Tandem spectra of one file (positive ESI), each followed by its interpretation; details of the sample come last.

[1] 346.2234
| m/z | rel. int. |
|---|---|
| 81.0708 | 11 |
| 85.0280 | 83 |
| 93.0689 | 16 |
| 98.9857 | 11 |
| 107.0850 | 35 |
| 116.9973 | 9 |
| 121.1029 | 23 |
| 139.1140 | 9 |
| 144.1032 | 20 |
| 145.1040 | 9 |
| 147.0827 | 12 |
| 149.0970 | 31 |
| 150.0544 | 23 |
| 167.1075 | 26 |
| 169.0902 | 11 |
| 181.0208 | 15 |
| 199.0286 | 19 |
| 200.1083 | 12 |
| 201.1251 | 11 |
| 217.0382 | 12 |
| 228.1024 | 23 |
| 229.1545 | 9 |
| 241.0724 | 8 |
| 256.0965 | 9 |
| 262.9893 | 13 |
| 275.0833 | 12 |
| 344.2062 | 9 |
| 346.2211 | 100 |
Fragments are those of a acylcarnitine. Mass fits CAR 10:1;O2, C17H31NO6, as [M+H]+. Elutes at 2.5 min.
Annotated peaks: 346.2211 = precursor; 169.0902 = C12H11N+•; 167.1075 = C10H15O2+; 149.0970 = C10H13O+; 144.1032 = C7H14NO2+; 107.0850 = C8H11+; 85.0280 = C4H5O2+; 81.0708 = C6H9+

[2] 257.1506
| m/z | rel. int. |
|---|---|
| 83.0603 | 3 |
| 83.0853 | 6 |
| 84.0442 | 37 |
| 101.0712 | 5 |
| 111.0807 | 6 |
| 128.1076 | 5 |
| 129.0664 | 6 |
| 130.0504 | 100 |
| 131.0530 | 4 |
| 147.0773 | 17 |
Ion C12H21N2O4+, likely [M+H]+ of C12H20N2O4; structure open. Elutes at 2.9 min.
Candidates for C12H20N2O4 [M+H]+, with the chance of each: 0.17 N(2)-[(2E)-3-methylhex-2-enoyl]-glutamine, CCCC(C)=CC(=O)NC(CCC(N)=O)C(=O)O; 0.06 5-amino-2-(hept-2-enoylamino)-5-oxopentanoic acid, CCCCC=CC(=O)NC(CCC(N)=O)C(=O)O (in silico); 0.77 not listed
Annotated peaks: 147.0773 = C5H11N2O3+; 130.0504 = C5H8NO3+; 129.0664 = C5H9N2O2+; 128.1076 = C7H14NO+; 111.0807 = C7H11O+; 101.0712 = C4H9N2O+; 84.0442 = C4H6NO+; 83.0853 = C6H11+

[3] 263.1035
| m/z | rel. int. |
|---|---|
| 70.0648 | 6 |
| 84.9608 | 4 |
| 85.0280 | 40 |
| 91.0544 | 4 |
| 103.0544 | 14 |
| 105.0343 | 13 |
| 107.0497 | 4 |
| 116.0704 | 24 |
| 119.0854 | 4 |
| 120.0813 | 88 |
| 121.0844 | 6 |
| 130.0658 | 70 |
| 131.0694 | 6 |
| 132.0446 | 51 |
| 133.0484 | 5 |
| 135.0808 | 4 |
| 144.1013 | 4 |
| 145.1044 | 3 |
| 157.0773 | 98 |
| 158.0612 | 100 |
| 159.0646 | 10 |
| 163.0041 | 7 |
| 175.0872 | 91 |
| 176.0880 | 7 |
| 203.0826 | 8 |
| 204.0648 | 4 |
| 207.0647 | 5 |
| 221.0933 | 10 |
Ion C13H15N2O4+, likely [M+H]+ of C13H14N2O4; structure open. Elutes at 2.4 min.
Candidates for C13H14N2O4 [M+H]+, with the chance of each: 0.30 2-acetamido-3-(2-oxo-1,3-dihydroindol-3-yl)propanoic acid, CC(=O)NC(CC1C(=O)Nc2ccccc21)C(=O)O; 0.15 CC(=O)N1C(C(=O)O)CC2(O)c3ccccc3NC12; 0.55 not listed
Annotated peaks: 221.0933 = C11H13N2O3+; 203.0826 = C11H11N2O2+; 175.0872 = C10H11N2O+; 158.0612 = C10H8NO+; 157.0773 = C10H9N2+; 132.0446 = C8H6NO+; 130.0658 = C9H8N+; 120.0813 = C8H10N+; 116.0704 = C5H10NO2+; 107.0497 = C7H7O+; 105.0343 = C7H5O+; 103.0544 = C8H7+; 85.0280 = C4H5O2+; 70.0648 = C4H8N+

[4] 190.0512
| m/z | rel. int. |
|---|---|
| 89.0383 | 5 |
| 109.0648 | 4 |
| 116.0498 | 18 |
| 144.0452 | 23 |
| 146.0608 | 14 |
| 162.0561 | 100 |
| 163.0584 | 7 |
Level 3: C10H7NO3 | [M+H]+ | Kynurenic acid or isomer | O=C(O)c1cc(=O)c2ccccc2[nH]1 The spectrum does not separate it from 1-oxo-1,2-dihydroisoquinoline-3-carboxylic acid (O=C(O)c1cc2ccccc2c(=O)[nH]1). Elutes at 1.3 min.
Annotated peaks: 162.0561 = C9H8NO2+; 144.0452 = C9H6NO+; 116.0498 = C8H6N+; 89.0383 = C7H5+

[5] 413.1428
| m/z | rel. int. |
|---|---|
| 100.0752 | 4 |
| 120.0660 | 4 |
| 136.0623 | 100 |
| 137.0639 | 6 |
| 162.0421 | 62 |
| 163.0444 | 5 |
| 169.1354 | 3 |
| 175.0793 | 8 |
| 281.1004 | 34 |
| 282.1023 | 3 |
Level 2: N6-Threonylcarbamoyladenosine | C15H20N6O8 | [M+H]+ | C(=O)(Nc1ncnc2c1ncn2C1OC(CO)C(O)C1O)NC(C(=O)O)C(C)O. Elutes at 2.3 min.
Annotated peaks: 281.1004 = C10H13N6O4+; 162.0421 = C6H4N5O+; 136.0623 = C5H6N5+ protonated adenine; 120.0660 = C4H10NO3+

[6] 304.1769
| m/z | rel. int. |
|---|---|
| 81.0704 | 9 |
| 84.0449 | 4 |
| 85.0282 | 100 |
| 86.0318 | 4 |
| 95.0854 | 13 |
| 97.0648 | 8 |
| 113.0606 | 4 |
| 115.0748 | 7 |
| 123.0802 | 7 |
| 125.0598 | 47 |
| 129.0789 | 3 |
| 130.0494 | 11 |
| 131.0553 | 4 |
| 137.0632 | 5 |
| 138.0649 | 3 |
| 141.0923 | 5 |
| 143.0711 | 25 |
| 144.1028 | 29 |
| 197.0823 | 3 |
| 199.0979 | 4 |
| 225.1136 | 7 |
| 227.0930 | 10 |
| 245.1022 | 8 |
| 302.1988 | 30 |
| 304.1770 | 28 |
CAR 7:1;O2, C14H25NO6, [M+H]+; acylcarnitine by its class-specific fragments. Elutes at 1.2 min.
Annotated peaks: 304.1770 = precursor; 245.1022 = C11H17O6+; 227.0930 = C11H15O5+; 225.1136 = C12H17O4+; 199.0979 = C10H15O4+; 144.1028 = C7H14NO2+; 143.0711 = C7H11O3+; 141.0923 = C8H13O2+; 130.0494 = C5H8NO3+; 125.0598 = C7H9O2+; 123.0802 = C8H11O+; 115.0748 = C6H11O2+; 97.0648 = C6H9O+; 95.0854 = C7H11+; 85.0282 = C4H5O2+; 84.0449 = C4H6NO+; 81.0704 = C6H9+

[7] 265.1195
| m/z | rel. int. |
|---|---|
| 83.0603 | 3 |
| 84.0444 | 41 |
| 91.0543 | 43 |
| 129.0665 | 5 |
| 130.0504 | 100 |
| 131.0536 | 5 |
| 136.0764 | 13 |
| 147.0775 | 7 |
[M+H]+, C13H16N2O4, N=C(O)CCC(N=C(O)Cc1ccccc1)C(=O)O, Phenylacetylglutamine [level 2]. Elutes at 1.5 min.
Annotated peaks: 147.0775 = C5H11N2O3+; 136.0764 = C8H10NO+; 130.0504 = C5H8NO3+; 129.0665 = C5H9N2O2+; 91.0543 = C7H7+ benzyl/tropylium; 84.0444 = C4H6NO+; 83.0603 = C4H7N2+

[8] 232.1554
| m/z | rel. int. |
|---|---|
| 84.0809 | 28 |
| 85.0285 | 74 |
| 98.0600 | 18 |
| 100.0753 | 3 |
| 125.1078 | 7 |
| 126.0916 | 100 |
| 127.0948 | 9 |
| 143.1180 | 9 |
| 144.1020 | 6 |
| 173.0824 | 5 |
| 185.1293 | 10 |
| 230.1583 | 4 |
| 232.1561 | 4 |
Fragments are those of a acylcarnitine. Mass fits CAR 4:0, C11H21NO4, as [M+H]+. Elutes at 0.6 min.
Annotated peaks: 232.1561 = precursor; 144.1020 = C7H14NO2+; 126.0916 = C7H12NO+; 98.0600 = C5H8NO+; 85.0285 = C4H5O2+; 84.0809 = C5H10N+

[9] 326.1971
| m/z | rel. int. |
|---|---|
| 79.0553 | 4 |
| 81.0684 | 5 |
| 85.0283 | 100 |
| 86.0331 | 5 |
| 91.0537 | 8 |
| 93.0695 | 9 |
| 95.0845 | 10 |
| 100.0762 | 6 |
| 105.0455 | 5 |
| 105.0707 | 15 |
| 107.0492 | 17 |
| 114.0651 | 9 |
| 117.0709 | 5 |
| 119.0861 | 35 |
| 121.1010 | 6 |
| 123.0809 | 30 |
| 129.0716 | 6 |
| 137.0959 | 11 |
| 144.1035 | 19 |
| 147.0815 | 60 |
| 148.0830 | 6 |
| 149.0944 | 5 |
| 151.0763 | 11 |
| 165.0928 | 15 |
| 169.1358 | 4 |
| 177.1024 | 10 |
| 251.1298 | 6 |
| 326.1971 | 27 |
Lipid: CAR 10:3;O (C17H27NO5, [M+H]+). Only the carbons, unsaturation and extra oxygens of the chain are known. Elutes at 2.9 min.
Annotated peaks: 326.1971 = precursor; 251.1298 = C14H19O4+; 151.0763 = C9H11O2+; 147.0815 = C10H11O+; 137.0959 = C9H13O+; 123.0809 = C8H11O+; 121.1010 = C9H13+; 119.0861 = C9H11+; 117.0709 = C9H9+; 107.0492 = C7H7O+; 105.0707 = C8H9+; 100.0762 = C5H10NO+; 93.0695 = C7H9+; 91.0537 = C7H7+; 85.0283 = C4H5O2+; 79.0553 = C6H7+

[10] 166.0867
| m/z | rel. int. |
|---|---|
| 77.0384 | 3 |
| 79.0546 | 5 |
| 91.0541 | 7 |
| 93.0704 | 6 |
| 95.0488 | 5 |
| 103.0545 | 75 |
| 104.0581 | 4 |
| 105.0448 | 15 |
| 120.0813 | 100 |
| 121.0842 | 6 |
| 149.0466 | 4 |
Level 2: Phenylalanine | C9H11NO2 | [M+H]+ | NC(Cc1ccccc1)C(=O)O. Elutes at 0.5 min.
Annotated peaks: 120.0813 = C8H10N+ phenylalanine immonium; 103.0545 = C8H7+; 95.0488 = C6H7O+; 93.0704 = C7H9+; 91.0541 = C7H7+ benzyl/tropylium; 79.0546 = C6H7+

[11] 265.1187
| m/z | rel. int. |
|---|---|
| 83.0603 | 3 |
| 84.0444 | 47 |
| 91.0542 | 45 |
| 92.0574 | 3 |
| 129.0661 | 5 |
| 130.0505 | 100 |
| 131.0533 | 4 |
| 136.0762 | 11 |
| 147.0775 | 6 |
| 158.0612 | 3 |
Level 2: Phenylacetylglutamine | C13H16N2O4 | [M+H]+ | N=C(O)CCC(N=C(O)Cc1ccccc1)C(=O)O. Elutes at 2.0 min.
Annotated peaks: 147.0775 = C5H11N2O3+; 136.0762 = C8H10NO+; 130.0505 = C5H8NO3+; 129.0661 = C5H9N2O2+; 91.0542 = C7H7+ benzyl/tropylium; 84.0444 = C4H6NO+; 83.0603 = C4H7N2+

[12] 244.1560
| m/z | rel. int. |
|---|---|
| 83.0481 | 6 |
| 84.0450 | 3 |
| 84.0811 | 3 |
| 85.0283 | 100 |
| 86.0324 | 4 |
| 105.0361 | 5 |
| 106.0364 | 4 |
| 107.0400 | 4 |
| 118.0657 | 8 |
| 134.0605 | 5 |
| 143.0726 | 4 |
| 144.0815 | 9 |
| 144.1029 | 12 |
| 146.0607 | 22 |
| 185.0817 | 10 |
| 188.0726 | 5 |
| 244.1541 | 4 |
Fragments are those of a acylcarnitine. Mass fits CAR 5:1, C12H21NO4, as [M+H]+. The chain is known only by its carbons and double bonds. Elutes at 1.3 min.
Annotated peaks: 244.1541 = precursor; 185.0817 = C9H13O4+; 146.0607 = C9H8NO+; 144.1029 = C7H14NO2+; 144.0815 = C10H10N+; 134.0605 = C8H8NO+; 118.0657 = C8H8N+; 85.0283 = C4H5O2+

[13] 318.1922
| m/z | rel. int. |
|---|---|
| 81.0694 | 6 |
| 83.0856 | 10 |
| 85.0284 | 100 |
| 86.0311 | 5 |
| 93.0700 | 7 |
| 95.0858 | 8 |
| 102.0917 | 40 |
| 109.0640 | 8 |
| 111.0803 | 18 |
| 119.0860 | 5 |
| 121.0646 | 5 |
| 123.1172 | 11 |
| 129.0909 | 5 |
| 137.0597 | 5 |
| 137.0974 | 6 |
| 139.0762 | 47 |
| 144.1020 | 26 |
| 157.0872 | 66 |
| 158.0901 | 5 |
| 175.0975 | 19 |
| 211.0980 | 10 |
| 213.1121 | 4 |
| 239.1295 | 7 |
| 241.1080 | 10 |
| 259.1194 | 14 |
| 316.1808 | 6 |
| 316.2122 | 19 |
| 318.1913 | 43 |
Lipid: CAR 8:1;O2 (C15H27NO6, [M+H]+). Elutes at 2.4 min.
Annotated peaks: 318.1913 = precursor; 259.1194 = C12H19O6+; 241.1080 = C12H17O5+; 239.1295 = C13H19O4+; 213.1121 = C11H17O4+; 175.0975 = C8H15O4+; 157.0872 = C8H13O3+; 144.1020 = C7H14NO2+; 139.0762 = C8H11O2+; 137.0974 = C9H13O+; 137.0597 = C8H9O2+; 129.0909 = C7H13O2+; 123.1172 = C9H15+; 121.0646 = C8H9O+; 119.0860 = C9H11+; 111.0803 = C7H11O+; 102.0917 = C5H12NO+; 95.0858 = C7H11+; 93.0700 = C7H9+; 85.0284 = C4H5O2+; 83.0856 = C6H11+; 81.0694 = C6H9+

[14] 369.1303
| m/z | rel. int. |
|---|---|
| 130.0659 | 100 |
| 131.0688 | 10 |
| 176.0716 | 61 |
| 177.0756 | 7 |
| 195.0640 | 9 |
Ion C16H21N2O8+, likely [M+NH4]+ of C16H17NO8; structure open. Elutes at 2.7 min.
Candidates for C16H17NO8 [M+NH4]+, with the chance of each: 0.13 O=C(O)Cc1cn(C2OC(C(=O)O)C(O)C(O)C2O)c2ccccc12 (in silico); 0.05 Indolylacetylglucuronide, O=C(Cc1c[nH]c2ccccc12)OC1OC(C(=O)O)C(O)C(O)C1O; 0.82 not listed
Annotated peaks: 176.0716 = C10H10NO2+; 130.0659 = C9H8N+

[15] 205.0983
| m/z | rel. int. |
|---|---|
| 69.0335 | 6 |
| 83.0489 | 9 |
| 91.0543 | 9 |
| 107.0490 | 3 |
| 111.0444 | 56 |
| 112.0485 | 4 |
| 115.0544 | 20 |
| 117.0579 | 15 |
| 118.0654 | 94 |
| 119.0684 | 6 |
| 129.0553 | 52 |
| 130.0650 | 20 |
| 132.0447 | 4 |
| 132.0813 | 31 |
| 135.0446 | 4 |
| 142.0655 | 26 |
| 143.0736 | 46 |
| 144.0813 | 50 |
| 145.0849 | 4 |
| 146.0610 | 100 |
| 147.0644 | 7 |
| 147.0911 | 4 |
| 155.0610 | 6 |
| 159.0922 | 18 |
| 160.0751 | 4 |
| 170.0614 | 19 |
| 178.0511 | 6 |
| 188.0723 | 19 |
[M+H]+ of C11H12N2O2. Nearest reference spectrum Tryptophan, NC(Cc1c[nH]c2ccccc12)C(=O)O; the fit is partial, so an isomer is as likely. Elutes at 0.9 min.
Annotated peaks: 188.0723 = C11H10NO2+; 170.0614 = C11H8NO+; 159.0922 = C10H11N2+; 146.0610 = C9H8NO+; 144.0813 = C10H10N+; 143.0736 = C10H9N+•; 142.0655 = C10H8N+; 132.0813 = C9H10N+; 130.0650 = C9H8N+; 118.0654 = C8H8N+; 117.0579 = C8H7N+•; 115.0544 = C9H7+; 91.0543 = C7H7+

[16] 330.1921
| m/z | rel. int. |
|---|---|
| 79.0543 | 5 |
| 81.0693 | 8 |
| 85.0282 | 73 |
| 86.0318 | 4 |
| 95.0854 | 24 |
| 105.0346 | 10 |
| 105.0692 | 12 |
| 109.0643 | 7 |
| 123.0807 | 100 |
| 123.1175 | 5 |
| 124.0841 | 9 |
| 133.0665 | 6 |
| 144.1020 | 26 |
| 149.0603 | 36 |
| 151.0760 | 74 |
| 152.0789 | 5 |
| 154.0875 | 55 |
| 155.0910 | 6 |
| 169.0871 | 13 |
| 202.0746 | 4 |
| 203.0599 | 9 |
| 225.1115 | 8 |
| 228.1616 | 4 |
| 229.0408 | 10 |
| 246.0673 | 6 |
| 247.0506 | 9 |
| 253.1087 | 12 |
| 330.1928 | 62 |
Lipid: CAR 9:2;O2 (C16H27NO6, [M+H]+). Elutes at 2.7 min.
Annotated peaks: 330.1928 = precursor; 253.1087 = C13H17O5+; 169.0871 = C9H13O3+; 154.0875 = C8H12NO2+; 151.0760 = C9H11O2+; 149.0603 = C9H9O2+; 144.1020 = C7H14NO2+; 123.1175 = C9H15+; 123.0807 = C8H11O+; 109.0643 = C7H9O+; 105.0346 = C7H5O+; 95.0854 = C7H11+; 85.0282 = C4H5O2+; 81.0693 = C6H9+; 79.0543 = C6H7+

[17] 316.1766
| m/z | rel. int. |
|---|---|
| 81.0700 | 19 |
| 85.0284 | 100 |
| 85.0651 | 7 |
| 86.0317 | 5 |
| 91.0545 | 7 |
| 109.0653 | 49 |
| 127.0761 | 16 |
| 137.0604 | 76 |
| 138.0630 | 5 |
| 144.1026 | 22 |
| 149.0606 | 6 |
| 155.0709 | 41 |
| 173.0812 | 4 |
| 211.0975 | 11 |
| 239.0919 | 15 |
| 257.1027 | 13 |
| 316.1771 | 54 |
Lipid: CAR 8:2;O2 (C15H25NO6, [M+H]+). Elutes at 1.8 min.
Annotated peaks: 316.1771 = precursor; 257.1027 = C12H17O6+; 239.0919 = C12H15O5+; 211.0975 = C11H15O4+; 155.0709 = C8H11O3+; 149.0606 = C9H9O2+; 144.1026 = C7H14NO2+; 137.0604 = C8H9O2+; 127.0761 = C7H11O2+; 109.0653 = C7H9O+; 91.0545 = C7H7+; 85.0651 = C5H9O+; 85.0284 = C4H5O2+; 81.0700 = C6H9+

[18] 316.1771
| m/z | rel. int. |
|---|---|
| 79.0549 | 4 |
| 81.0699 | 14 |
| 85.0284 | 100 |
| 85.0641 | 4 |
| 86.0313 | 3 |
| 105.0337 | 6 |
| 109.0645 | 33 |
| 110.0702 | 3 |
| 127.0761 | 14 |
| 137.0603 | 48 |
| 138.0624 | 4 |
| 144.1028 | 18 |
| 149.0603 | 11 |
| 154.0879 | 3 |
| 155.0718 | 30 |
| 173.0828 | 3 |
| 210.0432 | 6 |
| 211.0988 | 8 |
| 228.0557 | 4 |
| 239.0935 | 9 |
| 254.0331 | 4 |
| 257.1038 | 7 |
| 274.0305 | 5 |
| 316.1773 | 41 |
CAR 8:2;O2, C15H25NO6, [M+H]+; acylcarnitine by its class-specific fragments. Elutes at 1.3 min.
Annotated peaks: 316.1773 = precursor; 257.1038 = C12H17O6+; 239.0935 = C12H15O5+; 149.0603 = C9H9O2+; 144.1028 = C7H14NO2+; 137.0603 = C8H9O2+; 127.0761 = C7H11O2+; 109.0645 = C7H9O+; 105.0337 = C7H5O+; 85.0284 = C4H5O2+; 81.0699 = C6H9+

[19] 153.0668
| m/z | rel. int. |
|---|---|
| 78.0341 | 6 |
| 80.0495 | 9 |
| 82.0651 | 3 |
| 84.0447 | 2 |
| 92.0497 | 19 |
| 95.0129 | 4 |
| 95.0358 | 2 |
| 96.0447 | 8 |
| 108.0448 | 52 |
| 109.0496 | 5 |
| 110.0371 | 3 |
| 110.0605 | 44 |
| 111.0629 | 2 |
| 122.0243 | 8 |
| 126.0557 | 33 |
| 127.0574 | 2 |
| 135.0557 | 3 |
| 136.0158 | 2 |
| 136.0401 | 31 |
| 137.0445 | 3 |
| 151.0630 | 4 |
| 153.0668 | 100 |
Formula C7H8N2O2, ion [M+H]+. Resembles N1-Methyl-2-pyridone-5-carboxamide (Cn1cc(C(=N)O)ccc1=O) but not peak for peak; possibly an isomer. Elutes at 0.4 min.
Annotated peaks: 136.0401 = C7H6NO2+; 135.0557 = C7H7N2O+; 122.0243 = C6H4NO2+; 110.0605 = C6H8NO+; 108.0448 = C6H6NO+; 92.0497 = C6H6N+; 84.0447 = C4H6NO+; 82.0651 = C5H8N+; 80.0495 = C5H6N+; 78.0341 = C5H4N+

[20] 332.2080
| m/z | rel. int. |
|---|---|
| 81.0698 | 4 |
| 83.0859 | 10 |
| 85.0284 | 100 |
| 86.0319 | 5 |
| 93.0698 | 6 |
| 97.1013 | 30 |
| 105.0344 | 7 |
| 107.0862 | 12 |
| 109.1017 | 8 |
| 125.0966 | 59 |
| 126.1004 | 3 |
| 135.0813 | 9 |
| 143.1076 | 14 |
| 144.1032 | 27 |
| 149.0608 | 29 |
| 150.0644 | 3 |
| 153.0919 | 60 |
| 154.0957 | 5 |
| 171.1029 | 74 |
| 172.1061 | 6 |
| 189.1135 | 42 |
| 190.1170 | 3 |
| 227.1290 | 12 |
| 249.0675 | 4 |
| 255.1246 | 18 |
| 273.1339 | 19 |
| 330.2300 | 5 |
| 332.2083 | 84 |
CAR 9:1;O2, C16H29NO6, [M+H]+; acylcarnitine by its class-specific fragments. Elutes at 3.0 min.
Annotated peaks: 332.2083 = precursor; 273.1339 = C13H21O6+; 255.1246 = C13H19O5+; 227.1290 = C12H19O4+; 189.1135 = C9H17O4+; 171.1029 = C9H15O3+; 153.0919 = C9H13O2+; 149.0608 = C9H9O2+; 144.1032 = C7H14NO2+; 143.1076 = C8H15O2+; 135.0813 = C9H11O+; 125.0966 = C8H13O+; 109.1017 = C8H13+; 107.0862 = C8H11+; 105.0344 = C7H5O+; 97.1013 = C7H13+; 93.0698 = C7H9+; 85.0284 = C4H5O2+; 83.0859 = C6H11+

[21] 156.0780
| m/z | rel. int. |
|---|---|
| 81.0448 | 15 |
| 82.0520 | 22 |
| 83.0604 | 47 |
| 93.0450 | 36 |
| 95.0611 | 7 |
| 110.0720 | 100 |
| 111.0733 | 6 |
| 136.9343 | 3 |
Level 2: histidine | C6H9N3O2 | [M+H]+ | NC(Cc1cnc[nH]1)C(=O)O. Elutes at 0.2 min.
Annotated peaks: 110.0720 = C5H8N3+ histidine immonium; 95.0611 = C5H7N2+; 93.0450 = C5H5N2+; 83.0604 = C4H7N2+; 81.0448 = C4H5N2+

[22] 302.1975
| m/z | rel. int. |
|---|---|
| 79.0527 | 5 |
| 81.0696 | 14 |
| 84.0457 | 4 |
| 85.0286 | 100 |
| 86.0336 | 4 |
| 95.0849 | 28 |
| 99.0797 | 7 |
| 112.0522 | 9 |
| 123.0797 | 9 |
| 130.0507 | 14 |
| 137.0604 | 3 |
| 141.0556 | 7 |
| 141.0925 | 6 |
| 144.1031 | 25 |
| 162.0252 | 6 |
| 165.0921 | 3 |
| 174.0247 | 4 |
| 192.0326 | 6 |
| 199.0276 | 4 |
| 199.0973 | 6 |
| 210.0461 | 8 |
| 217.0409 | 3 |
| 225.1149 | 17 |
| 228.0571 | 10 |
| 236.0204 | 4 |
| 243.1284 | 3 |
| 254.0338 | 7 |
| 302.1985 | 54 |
Level 3: CAR 8:1;O | C15H27NO5 | [M+H]+. Elutes at 1.6 min.
Annotated peaks: 302.1985 = precursor; 199.0973 = C10H15O4+; 144.1031 = C7H14NO2+; 141.0556 = C7H9O3+; 130.0507 = C5H8NO3+; 95.0849 = C7H11+; 85.0286 = C4H5O2+; 81.0696 = C6H9+

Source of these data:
Source: Homo sapiens
Instrument: impact
Material: Urine
Method: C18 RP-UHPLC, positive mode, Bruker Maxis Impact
Clinical group: type 1 diabetes
Project: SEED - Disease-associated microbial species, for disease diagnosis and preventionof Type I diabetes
